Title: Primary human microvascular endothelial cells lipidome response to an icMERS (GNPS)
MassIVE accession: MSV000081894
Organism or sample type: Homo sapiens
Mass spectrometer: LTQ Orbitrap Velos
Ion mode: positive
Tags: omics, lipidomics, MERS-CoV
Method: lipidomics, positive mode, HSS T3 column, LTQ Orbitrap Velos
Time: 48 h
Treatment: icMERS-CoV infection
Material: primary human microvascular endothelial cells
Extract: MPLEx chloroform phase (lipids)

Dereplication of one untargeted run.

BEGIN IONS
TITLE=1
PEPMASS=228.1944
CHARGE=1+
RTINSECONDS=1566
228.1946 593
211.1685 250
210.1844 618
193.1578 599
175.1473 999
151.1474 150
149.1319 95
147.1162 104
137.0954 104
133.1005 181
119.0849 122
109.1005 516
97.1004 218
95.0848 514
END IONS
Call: Composition C13H26NO2+; not identified further. Class: Fatty Acyls.
Peak formulas, by exact mass: 95.0848: C7H11+; 97.1004: C7H13+; 109.1005: C8H13+; 119.0849: C9H11+; 133.1005: C10H13+ loss of C3H13NO2; 147.1162: C11H15+ loss of C2H11NO2; 149.1319: C11H17+ loss of C2H9NO2; 151.1474: C11H19+ loss of C2H7NO2; 175.1473: C13H19+ loss of 2 H2O + NH3; 193.1578: C13H21O+ loss of H2O + NH3; 210.1844: C13H24NO+ loss of H2O; 211.1685: C13H23O2+ loss of NH3; 228.1946: C13H26NO2+ (precursor)

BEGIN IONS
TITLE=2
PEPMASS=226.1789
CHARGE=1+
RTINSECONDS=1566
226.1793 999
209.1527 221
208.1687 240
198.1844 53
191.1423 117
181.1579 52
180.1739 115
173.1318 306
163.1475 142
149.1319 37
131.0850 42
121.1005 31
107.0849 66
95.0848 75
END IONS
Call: Composition C13H24NO2+; not identified further.
Peak formulas, by exact mass: 95.0848: C7H11+; 107.0849: C8H11+; 121.1005: C9H13+; 131.0850: C10H11+ loss of C3H13NO2; 149.1319: C11H17+ loss of C2H7NO2; 163.1475: C12H19+ loss of CH5NO2; 173.1318: C13H17+ loss of 2 H2O + NH3; 180.1739: C12H22N+ loss of CH2O2; 181.1579: C12H21O+ loss of CH3NO; 191.1423: C13H19O+ loss of H2O + NH3; 198.1844: C12H24NO+ loss of CO; 208.1687: C13H22NO+ loss of H2O; 209.1527: C13H21O2+ loss of NH3; 226.1793: C13H24NO2+ (precursor)

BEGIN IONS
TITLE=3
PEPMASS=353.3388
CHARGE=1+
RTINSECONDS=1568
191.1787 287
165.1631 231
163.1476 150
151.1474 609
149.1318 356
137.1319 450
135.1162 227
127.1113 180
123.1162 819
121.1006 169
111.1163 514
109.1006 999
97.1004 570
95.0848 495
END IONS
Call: Ion C23H45O2+, likely [M+H]+ of C23H44O2; structure open.
Peak formulas, by exact mass: 95.0848: C7H11+; 97.1004: C7H13+; 109.1006: C8H13+; 111.1163: C8H15+; 121.1006: C9H13+; 123.1162: C9H15+; 127.1113: C8H15O+; 135.1162: C10H15+; 137.1319: C10H17+; 149.1318: C11H17+; 151.1474: C11H19+; 163.1476: C12H19+; 165.1631: C12H21+; 191.1787: C14H23+

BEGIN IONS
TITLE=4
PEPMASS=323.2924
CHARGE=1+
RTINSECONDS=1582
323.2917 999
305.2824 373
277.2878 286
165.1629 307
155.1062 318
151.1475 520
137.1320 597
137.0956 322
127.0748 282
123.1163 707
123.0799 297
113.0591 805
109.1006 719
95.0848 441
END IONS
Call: Ion C21H39O2+, likely [M+H]+ of C21H38O2; structure open.
Peak formulas, by exact mass: 95.0848: C7H11+; 109.1006: C8H13+; 113.0591: C6H9O2+; 123.0799: C8H11O+; 123.1163: C9H15+; 127.0748: C7H11O2+; 137.0956: C9H13O+; 137.1320: C10H17+; 151.1475: C11H19+; 155.1062: C9H15O2+; 165.1629: C12H21+; 277.2878: C20H37+ loss of CH2O2; 305.2824: C21H37O+ loss of H2O; 323.2917: C21H39O2+ (precursor)
Structure candidates for C21H38O2 [M+H]+, most likely first: 3-Hexadecyl-5-methylfuran-2(5H)-one, CCCCCCCCCCCCCCCCC1=CC(C)OC1=O: 16%; none of these: 84%

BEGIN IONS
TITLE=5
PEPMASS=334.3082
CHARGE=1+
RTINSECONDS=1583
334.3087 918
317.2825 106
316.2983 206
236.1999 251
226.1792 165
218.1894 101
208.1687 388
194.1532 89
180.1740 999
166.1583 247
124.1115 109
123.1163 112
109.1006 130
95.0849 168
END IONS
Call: Composition C22H40NO+; not identified further.
Peak formulas, by exact mass: 95.0849: C7H11+; 109.1006: C8H13+; 123.1163: C9H15+; 124.1115: C8H14N+; 166.1583: C11H20N+; 180.1740: C12H22N+; 194.1532: C12H20NO+; 208.1687: C13H22NO+; 218.1894: C15H24N+; 236.1999: C15H26NO+ loss of C7H14; 316.2983: C22H38N+ loss of H2O; 317.2825: C22H37O+ loss of NH3; 334.3087: C22H40NO+ (precursor)

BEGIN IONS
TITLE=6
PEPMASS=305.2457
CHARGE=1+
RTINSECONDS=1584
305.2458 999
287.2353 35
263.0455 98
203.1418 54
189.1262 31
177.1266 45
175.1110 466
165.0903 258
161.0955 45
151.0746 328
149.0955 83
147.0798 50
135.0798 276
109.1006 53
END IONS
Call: Composition C20H33O2+; not identified further.
Peak formulas, by exact mass: 109.1006: C8H13+; 135.0798: C9H11O+; 147.0798: C10H11O+; 149.0955: C10H13O+; 151.0746: C9H11O2+; 161.0955: C11H13O+; 165.0903: C10H13O2+; 175.1110: C12H15O+; 177.1266: C12H17O+; 189.1262: C13H17O+; 203.1418: C14H19O+; 287.2353: C20H31O+ loss of H2O; 305.2458: C20H33O2+ (precursor)

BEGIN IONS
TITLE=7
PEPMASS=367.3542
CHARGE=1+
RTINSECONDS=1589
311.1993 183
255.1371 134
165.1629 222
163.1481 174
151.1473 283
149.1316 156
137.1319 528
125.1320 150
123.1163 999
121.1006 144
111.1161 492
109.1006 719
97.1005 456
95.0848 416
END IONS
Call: Ion C24H47O2+, likely [M+H]+ of C24H46O2; structure open.
Peak formulas, by exact mass: 95.0848: C7H11+; 97.1005: C7H13+; 109.1006: C8H13+; 111.1161: C8H15+; 121.1006: C9H13+; 123.1163: C9H15+; 125.1320: C9H17+; 137.1319: C10H17+; 149.1316: C11H17+; 151.1473: C11H19+; 163.1481: C12H19+; 165.1629: C12H21+

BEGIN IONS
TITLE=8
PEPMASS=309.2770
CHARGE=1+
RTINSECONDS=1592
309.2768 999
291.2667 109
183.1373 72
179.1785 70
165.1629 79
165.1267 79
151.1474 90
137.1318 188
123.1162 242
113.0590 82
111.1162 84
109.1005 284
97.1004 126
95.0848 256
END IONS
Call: Composition C20H37O2+; not identified further.
Peak formulas, by exact mass: 95.0848: C7H11+; 97.1004: C7H13+; 109.1005: C8H13+; 111.1162: C8H15+; 113.0590: C6H9O2+; 123.1162: C9H15+; 137.1318: C10H17+; 151.1474: C11H19+; 165.1267: C11H17O+; 165.1629: C12H21+; 179.1785: C13H23+; 183.1373: C11H19O2+; 291.2667: C20H35O+ loss of H2O; 309.2768: C20H37O2+ (precursor)

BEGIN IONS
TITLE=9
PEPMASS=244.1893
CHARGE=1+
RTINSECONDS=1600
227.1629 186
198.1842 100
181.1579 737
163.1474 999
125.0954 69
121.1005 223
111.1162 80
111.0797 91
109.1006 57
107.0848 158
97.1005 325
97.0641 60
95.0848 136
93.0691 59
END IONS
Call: Composition C13H26NO3+; not identified further.
Peak formulas, by exact mass: 93.0691: C7H9+; 95.0848: C7H11+; 97.0641: C6H9O+; 97.1005: C7H13+; 107.0848: C8H11+; 109.1006: C8H13+; 111.0797: C7H11O+; 111.1162: C8H15+; 121.1005: C9H13+; 125.0954: C8H13O+; 163.1474: C12H19+ loss of CH7NO3; 181.1579: C12H21O+ loss of CH5NO2; 198.1842: C12H24NO+ loss of CH2O2; 227.1629: C13H23O3+ loss of NH3

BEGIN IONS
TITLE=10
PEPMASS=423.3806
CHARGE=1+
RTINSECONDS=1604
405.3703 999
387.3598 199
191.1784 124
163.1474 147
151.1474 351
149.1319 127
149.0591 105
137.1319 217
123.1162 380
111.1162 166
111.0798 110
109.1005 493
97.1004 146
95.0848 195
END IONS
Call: Composition C27H51O3+; not identified further.
Peak formulas, by exact mass: 95.0848: C7H11+; 97.1004: C7H13+; 109.1005: C8H13+; 111.0798: C7H11O+; 111.1162: C8H15+; 123.1162: C9H15+; 137.1319: C10H17+; 149.1319: C11H17+; 151.1474: C11H19+; 163.1474: C12H19+; 191.1784: C14H23+; 387.3598: C27H47O+ loss of 2 H2O; 405.3703: C27H49O2+ loss of H2O

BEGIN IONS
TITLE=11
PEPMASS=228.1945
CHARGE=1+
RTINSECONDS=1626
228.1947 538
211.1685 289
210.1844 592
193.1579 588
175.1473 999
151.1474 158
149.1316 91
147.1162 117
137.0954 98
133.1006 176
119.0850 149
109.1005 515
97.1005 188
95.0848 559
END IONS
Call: Composition C13H26NO2+; not identified further. Class: Fatty Acyls.
Peak formulas, by exact mass: 95.0848: C7H11+; 97.1005: C7H13+; 109.1005: C8H13+; 119.0850: C9H11+; 133.1006: C10H13+ loss of C3H13NO2; 147.1162: C11H15+ loss of C2H11NO2; 149.1316: C11H17+ loss of C2H9NO2; 151.1474: C11H19+ loss of C2H7NO2; 175.1473: C13H19+ loss of 2 H2O + NH3; 193.1579: C13H21O+ loss of H2O + NH3; 210.1844: C13H24NO+ loss of H2O; 211.1685: C13H23O2+ loss of NH3; 228.1947: C13H26NO2+ (precursor)

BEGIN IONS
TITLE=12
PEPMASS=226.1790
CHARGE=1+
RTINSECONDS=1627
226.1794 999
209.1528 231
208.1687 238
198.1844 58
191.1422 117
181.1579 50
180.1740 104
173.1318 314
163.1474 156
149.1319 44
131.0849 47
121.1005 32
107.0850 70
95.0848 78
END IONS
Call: Composition C13H24NO2+; not identified further.
Peak formulas, by exact mass: 95.0848: C7H11+; 107.0850: C8H11+; 121.1005: C9H13+; 131.0849: C10H11+ loss of C3H13NO2; 149.1319: C11H17+ loss of C2H7NO2; 163.1474: C12H19+ loss of CH5NO2; 173.1318: C13H17+ loss of 2 H2O + NH3; 180.1740: C12H22N+ loss of CH2O2; 181.1579: C12H21O+ loss of CH3NO; 191.1422: C13H19O+ loss of H2O + NH3; 198.1844: C12H24NO+ loss of CO; 208.1687: C13H22NO+ loss of H2O; 209.1528: C13H21O2+ loss of NH3; 226.1794: C13H24NO2+ (precursor)

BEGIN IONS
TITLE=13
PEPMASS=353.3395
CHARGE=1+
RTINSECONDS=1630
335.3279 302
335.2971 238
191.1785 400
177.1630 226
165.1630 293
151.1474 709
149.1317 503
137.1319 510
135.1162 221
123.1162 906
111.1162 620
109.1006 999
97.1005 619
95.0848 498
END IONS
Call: Ion C23H45O2+, likely [M+H]+ of C23H44O2; structure open.
Peak formulas, by exact mass: 95.0848: C7H11+; 97.1005: C7H13+; 109.1006: C8H13+; 111.1162: C8H15+; 123.1162: C9H15+; 135.1162: C10H15+; 137.1319: C10H17+; 149.1317: C11H17+; 151.1474: C11H19+; 165.1630: C12H21+; 177.1630: C13H21+; 191.1785: C14H23+; 335.3279: C23H43O+ loss of H2O

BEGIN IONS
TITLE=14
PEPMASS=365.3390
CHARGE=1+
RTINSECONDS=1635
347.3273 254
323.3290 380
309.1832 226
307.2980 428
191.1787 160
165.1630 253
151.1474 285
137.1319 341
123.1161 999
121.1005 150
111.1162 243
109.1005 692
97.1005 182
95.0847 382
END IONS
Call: Composition C24H45O2+; not identified further.
Peak formulas, by exact mass: 95.0847: C7H11+; 97.1005: C7H13+; 109.1005: C8H13+; 111.1162: C8H15+; 121.1005: C9H13+; 123.1161: C9H15+; 137.1319: C10H17+; 151.1474: C11H19+; 165.1630: C12H21+; 191.1787: C14H23+; 307.2980: C21H39O+ loss of C3H6O; 323.3290: C22H43O+ loss of C2H2O

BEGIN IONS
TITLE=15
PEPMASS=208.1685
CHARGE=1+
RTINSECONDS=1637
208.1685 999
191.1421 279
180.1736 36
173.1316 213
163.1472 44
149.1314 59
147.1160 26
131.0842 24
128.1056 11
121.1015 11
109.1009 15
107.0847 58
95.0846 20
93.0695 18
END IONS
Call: Composition C13H22NO+; not identified further.
Peak formulas, by exact mass: 93.0695: C7H9+; 95.0846: C7H11+; 107.0847: C8H11+; 109.1009: C8H13+ loss of C5H9NO; 128.1056: C7H14NO+ loss of C6H8; 131.0842: C10H11+ loss of C3H11NO; 147.1160: C11H15+ loss of C2H7NO; 149.1314: C11H17+ loss of C2H5NO; 163.1472: C12H19+ loss of CH3NO; 173.1316: C13H17+ loss of H2O + NH3; 180.1736: C12H22N+ loss of CO; 191.1421: C13H19O+ loss of NH3; 208.1685: C13H22NO+ (precursor)

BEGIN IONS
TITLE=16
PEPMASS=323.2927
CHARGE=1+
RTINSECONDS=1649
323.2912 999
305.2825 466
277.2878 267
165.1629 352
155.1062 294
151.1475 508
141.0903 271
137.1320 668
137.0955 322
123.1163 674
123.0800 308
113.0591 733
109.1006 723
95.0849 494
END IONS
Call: Ion C21H39O2+, likely [M+H]+ of C21H38O2; structure open.
Peak formulas, by exact mass: 95.0849: C7H11+; 109.1006: C8H13+; 113.0591: C6H9O2+; 123.0800: C8H11O+; 123.1163: C9H15+; 137.0955: C9H13O+; 137.1320: C10H17+; 141.0903: C8H13O2+; 151.1475: C11H19+; 155.1062: C9H15O2+; 165.1629: C12H21+; 277.2878: C20H37+ loss of CH2O2; 305.2825: C21H37O+ loss of H2O; 323.2912: C21H39O2+ (precursor)
Structure candidates for C21H38O2 [M+H]+, most likely first: 3-Hexadecyl-5-methylfuran-2(5H)-one, CCCCCCCCCCCCCCCCC1=CC(C)OC1=O: 16%; none of these: 84%

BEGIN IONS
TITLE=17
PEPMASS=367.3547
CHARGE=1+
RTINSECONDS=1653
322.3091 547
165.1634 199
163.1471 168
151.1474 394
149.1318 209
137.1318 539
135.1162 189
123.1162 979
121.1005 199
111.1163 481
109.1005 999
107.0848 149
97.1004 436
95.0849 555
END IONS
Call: Ion C24H47O2+, likely [M+H]+ of C24H46O2; structure open.
Peak formulas, by exact mass: 95.0849: C7H11+; 97.1004: C7H13+; 107.0848: C8H11+; 109.1005: C8H13+; 111.1163: C8H15+; 121.1005: C9H13+; 123.1162: C9H15+; 135.1162: C10H15+; 137.1318: C10H17+; 149.1318: C11H17+; 151.1474: C11H19+; 163.1471: C12H19+; 165.1634: C12H21+

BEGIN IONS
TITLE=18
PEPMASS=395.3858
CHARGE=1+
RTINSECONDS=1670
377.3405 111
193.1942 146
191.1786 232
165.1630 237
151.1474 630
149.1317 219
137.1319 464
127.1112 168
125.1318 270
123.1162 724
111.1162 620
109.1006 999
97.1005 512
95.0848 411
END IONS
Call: Ion C26H51O2+, likely [M+H]+ of C26H50O2; structure open.
Peak formulas, by exact mass: 95.0848: C7H11+; 97.1005: C7H13+; 109.1006: C8H13+; 111.1162: C8H15+; 123.1162: C9H15+; 125.1318: C9H17+; 127.1112: C8H15O+; 137.1319: C10H17+; 149.1317: C11H17+; 151.1474: C11H19+; 165.1630: C12H21+; 191.1786: C14H23+; 193.1942: C14H25+

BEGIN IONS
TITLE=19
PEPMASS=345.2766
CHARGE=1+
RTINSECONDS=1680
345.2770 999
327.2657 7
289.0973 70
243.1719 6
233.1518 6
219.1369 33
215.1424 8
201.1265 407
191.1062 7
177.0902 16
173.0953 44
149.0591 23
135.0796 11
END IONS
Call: Composition C23H37O2+; not identified further.
Peak formulas, by exact mass: 149.0591: C9H9O2+; 173.0953: C12H13O+; 201.1265: C14H17O+; 219.1369: C14H19O2+; 345.2770: C23H37O2+ (precursor)

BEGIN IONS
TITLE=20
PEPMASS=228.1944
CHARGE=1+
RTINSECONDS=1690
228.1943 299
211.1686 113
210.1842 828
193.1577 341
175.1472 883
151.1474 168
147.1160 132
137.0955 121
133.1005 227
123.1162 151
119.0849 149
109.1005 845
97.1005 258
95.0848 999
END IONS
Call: Composition C13H26NO2+; not identified further. Class: Fatty Acyls.
Peak formulas, by exact mass: 95.0848: C7H11+; 97.1005: C7H13+; 109.1005: C8H13+; 119.0849: C9H11+; 123.1162: C9H15+; 133.1005: C10H13+ loss of C3H13NO2; 147.1160: C11H15+ loss of C2H11NO2; 151.1474: C11H19+ loss of C2H7NO2; 175.1472: C13H19+ loss of 2 H2O + NH3; 193.1577: C13H21O+ loss of H2O + NH3; 210.1842: C13H24NO+ loss of H2O; 211.1686: C13H23O2+ loss of NH3; 228.1943: C13H26NO2+ (precursor)

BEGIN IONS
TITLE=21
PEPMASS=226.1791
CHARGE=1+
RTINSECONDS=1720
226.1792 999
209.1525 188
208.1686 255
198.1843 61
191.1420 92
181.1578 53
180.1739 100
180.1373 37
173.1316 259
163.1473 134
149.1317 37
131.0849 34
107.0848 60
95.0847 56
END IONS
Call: Composition C13H24NO2+; not identified further.
Peak formulas, by exact mass: 95.0847: C7H11+; 107.0848: C8H11+; 131.0849: C10H11+ loss of C3H13NO2; 149.1317: C11H17+ loss of C2H7NO2; 163.1473: C12H19+ loss of CH5NO2; 173.1316: C13H17+ loss of 2 H2O + NH3; 180.1373: C11H18NO+ loss of C2H6O; 180.1739: C12H22N+ loss of CH2O2; 181.1578: C12H21O+ loss of CH3NO; 191.1420: C13H19O+ loss of H2O + NH3; 198.1843: C12H24NO+ loss of CO; 208.1686: C13H22NO+ loss of H2O; 209.1525: C13H21O2+ loss of NH3; 226.1792: C13H24NO2+ (precursor)

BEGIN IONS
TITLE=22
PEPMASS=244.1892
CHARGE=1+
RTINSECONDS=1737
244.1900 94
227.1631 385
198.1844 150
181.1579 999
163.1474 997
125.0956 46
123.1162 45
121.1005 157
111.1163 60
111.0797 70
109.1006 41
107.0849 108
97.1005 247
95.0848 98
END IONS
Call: Composition C13H26NO3+; not identified further.
Peak formulas, by exact mass: 95.0848: C7H11+; 97.1005: C7H13+; 107.0849: C8H11+; 109.1006: C8H13+; 111.0797: C7H11O+; 111.1163: C8H15+; 121.1005: C9H13+; 123.1162: C9H15+; 125.0956: C8H13O+; 163.1474: C12H19+ loss of CH7NO3; 181.1579: C12H21O+ loss of CH5NO2; 198.1844: C12H24NO+ loss of CH2O2; 227.1631: C13H23O3+ loss of NH3; 244.1900: C13H26NO3+ (precursor)

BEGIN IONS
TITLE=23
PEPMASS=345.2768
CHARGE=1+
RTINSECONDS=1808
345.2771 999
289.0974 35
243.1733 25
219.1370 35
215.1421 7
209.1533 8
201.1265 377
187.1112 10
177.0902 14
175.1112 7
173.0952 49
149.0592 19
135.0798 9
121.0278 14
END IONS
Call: Composition C23H37O2+; not identified further.
Peak formulas, by exact mass: 149.0592: C9H9O2+; 173.0952: C12H13O+; 201.1265: C14H17O+; 219.1370: C14H19O2+; 243.1733: C17H23O+; 345.2771: C23H37O2+ (precursor)

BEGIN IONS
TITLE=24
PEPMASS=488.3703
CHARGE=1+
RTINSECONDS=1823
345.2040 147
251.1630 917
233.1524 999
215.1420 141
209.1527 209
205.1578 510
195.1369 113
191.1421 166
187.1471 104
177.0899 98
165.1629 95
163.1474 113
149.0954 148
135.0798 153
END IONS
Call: Composition C30H50NO4+; not identified further.
Peak formulas, by exact mass: 135.0798: C9H11O+; 149.0954: C10H13O+; 163.1474: C12H19+; 165.1629: C12H21+; 177.0899: C11H13O2+; 187.1471: C14H19+; 191.1421: C13H19O+; 195.1369: C12H19O2+; 205.1578: C14H21O+; 209.1527: C13H21O2+; 215.1420: C15H19O+; 233.1524: C15H21O2+; 251.1630: C15H23O3+; 345.2040: C21H29O4+

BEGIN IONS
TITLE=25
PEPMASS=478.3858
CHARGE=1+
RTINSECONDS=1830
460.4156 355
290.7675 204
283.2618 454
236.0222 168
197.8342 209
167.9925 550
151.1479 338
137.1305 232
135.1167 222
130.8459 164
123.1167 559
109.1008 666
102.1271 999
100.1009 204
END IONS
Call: Composition C29H52NO4+; not identified further.
Peak formulas, by exact mass: 102.1271: C6H16N+; 109.1008: C8H13+; 123.1167: C9H15+; 135.1167: C10H15+; 151.1479: C11H19+; 283.2618: C18H35O2+

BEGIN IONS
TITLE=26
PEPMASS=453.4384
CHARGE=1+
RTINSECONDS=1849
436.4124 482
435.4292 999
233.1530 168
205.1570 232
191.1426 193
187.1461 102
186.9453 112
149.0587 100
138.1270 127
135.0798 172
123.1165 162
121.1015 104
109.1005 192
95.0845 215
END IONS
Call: Ion C28H57N2O2+, likely [M+H]+ of C28H56N2O2; structure open.
Peak formulas, by exact mass: 95.0845: C7H11+; 109.1005: C8H13+; 121.1015: C9H13+; 123.1165: C9H15+; 135.0798: C9H11O+; 138.1270: C9H16N+; 191.1426: C13H19O+; 205.1570: C14H21O+; 435.4292: C28H55N2O+ loss of H2O; 436.4124: C28H54NO2+ loss of NH3

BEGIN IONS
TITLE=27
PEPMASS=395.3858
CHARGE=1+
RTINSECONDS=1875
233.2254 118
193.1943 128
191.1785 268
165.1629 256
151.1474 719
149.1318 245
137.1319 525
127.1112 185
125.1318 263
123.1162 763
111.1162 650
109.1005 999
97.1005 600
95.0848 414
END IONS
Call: Ion C26H51O2+, likely [M+H]+ of C26H50O2; structure open.
Peak formulas, by exact mass: 95.0848: C7H11+; 97.1005: C7H13+; 109.1005: C8H13+; 111.1162: C8H15+; 123.1162: C9H15+; 125.1318: C9H17+; 127.1112: C8H15O+; 137.1319: C10H17+; 149.1318: C11H17+; 151.1474: C11H19+; 165.1629: C12H21+; 191.1785: C14H23+; 193.1943: C14H25+

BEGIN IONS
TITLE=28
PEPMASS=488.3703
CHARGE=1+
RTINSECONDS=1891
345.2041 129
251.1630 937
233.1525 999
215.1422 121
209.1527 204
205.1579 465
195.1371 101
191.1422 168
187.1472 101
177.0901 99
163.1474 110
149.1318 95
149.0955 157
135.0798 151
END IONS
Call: Composition C30H50NO4+; not identified further.
Peak formulas, by exact mass: 135.0798: C9H11O+; 149.0955: C10H13O+; 149.1318: C11H17+; 163.1474: C12H19+; 177.0901: C11H13O2+; 187.1472: C14H19+; 191.1422: C13H19O+; 195.1371: C12H19O2+; 205.1579: C14H21O+; 209.1527: C13H21O2+; 215.1422: C15H19O+; 233.1525: C15H21O2+; 251.1630: C15H23O3+; 345.2041: C21H29O4+

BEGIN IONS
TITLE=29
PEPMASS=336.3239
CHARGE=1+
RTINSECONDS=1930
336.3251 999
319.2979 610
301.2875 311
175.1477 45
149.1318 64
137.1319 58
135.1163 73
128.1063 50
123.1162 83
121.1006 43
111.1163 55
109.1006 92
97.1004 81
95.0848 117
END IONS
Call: Composition C22H42NO+; not identified further.
Peak formulas, by exact mass: 95.0848: C7H11+; 97.1004: C7H13+; 109.1006: C8H13+; 111.1163: C8H15+; 121.1006: C9H13+; 123.1162: C9H15+; 128.1063: C7H14NO+; 135.1163: C10H15+; 137.1319: C10H17+; 149.1318: C11H17+; 175.1477: C13H19+; 301.2875: C22H37+ loss of H2O + NH3; 319.2979: C22H39O+ loss of NH3; 336.3251: C22H42NO+ (precursor)

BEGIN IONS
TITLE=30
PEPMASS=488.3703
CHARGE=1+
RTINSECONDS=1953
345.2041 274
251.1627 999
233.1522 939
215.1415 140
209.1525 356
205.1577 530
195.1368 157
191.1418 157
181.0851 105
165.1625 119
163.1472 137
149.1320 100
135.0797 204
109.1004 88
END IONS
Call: Composition C30H50NO4+; not identified further.
Peak formulas, by exact mass: 109.1004: C8H13+; 135.0797: C9H11O+; 149.1320: C11H17+; 163.1472: C12H19+; 165.1625: C12H21+; 181.0851: C10H13O3+; 191.1418: C13H19O+; 195.1368: C12H19O2+; 205.1577: C14H21O+; 209.1525: C13H21O2+; 215.1415: C15H19O+; 233.1522: C15H21O2+; 251.1627: C15H23O3+; 345.2041: C21H29O4+

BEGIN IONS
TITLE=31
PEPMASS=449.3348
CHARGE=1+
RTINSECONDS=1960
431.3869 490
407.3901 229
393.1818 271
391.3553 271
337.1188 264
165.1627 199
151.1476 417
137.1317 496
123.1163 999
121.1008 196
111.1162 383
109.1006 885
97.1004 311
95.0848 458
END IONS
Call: Formula only (level 4): C26H44N2O4, [M+H]+.
Peak formulas, by exact mass: 95.0848: C7H11+; 97.1004: C7H13+; 109.1006: C8H13+; 111.1162: C8H15+; 121.1008: C9H13+; 123.1163: C9H15+; 137.1317: C10H17+; 151.1476: C11H19+; 165.1627: C12H21+

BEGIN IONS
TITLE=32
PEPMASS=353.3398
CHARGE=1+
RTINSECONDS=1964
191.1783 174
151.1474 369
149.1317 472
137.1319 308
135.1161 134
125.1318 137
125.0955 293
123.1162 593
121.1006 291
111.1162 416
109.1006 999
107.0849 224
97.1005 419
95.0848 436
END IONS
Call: Ion C23H45O2+, likely [M+H]+ of C23H44O2; structure open.
Peak formulas, by exact mass: 95.0848: C7H11+; 97.1005: C7H13+; 107.0849: C8H11+; 109.1006: C8H13+; 111.1162: C8H15+; 121.1006: C9H13+; 123.1162: C9H15+; 125.0955: C8H13O+; 125.1318: C9H17+; 135.1161: C10H15+; 137.1319: C10H17+; 149.1317: C11H17+; 151.1474: C11H19+; 191.1783: C14H23+

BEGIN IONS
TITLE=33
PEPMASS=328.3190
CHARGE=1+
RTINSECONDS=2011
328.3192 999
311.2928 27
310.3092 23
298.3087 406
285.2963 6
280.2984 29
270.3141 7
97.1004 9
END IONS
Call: Ion C20H42NO2+, likely [M+H]+ of C20H41NO2; structure open.
Peak formulas, by exact mass: 280.2984: C19H38N+ loss of CH4O2; 298.3087: C19H40NO+ loss of CH2O; 310.3092: C20H40NO+ loss of H2O; 311.2928: C20H39O2+ loss of NH3; 328.3192: C20H42NO2+ (precursor)
Structure candidates for C20H41NO2 [M+H]+, most likely first: NAE 18:0, CCCCCCCCCCCCCCCCCC(=O)NCCO: 42%; N,N-Dimethylsphingosine, CCCCCCCCCCCCCC=CC(O)C(CO)N(C)C: 3%; none of these: 55%
